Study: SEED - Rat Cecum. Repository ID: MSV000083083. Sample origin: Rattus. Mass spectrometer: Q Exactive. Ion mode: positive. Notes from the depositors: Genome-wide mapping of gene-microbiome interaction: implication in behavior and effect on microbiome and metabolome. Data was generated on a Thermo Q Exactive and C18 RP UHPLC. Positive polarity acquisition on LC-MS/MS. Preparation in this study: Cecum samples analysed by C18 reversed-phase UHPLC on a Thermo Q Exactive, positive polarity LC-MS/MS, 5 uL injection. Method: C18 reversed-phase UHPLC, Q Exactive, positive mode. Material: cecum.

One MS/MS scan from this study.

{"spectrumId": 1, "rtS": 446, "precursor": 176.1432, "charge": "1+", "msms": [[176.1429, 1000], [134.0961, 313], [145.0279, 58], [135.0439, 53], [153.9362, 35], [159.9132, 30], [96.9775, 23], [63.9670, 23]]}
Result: The ion is C12H18N+. Confidence 0.98.
Assigned peaks: 134.0961 C9H12N+; 176.1429 C12H18N+ precursor
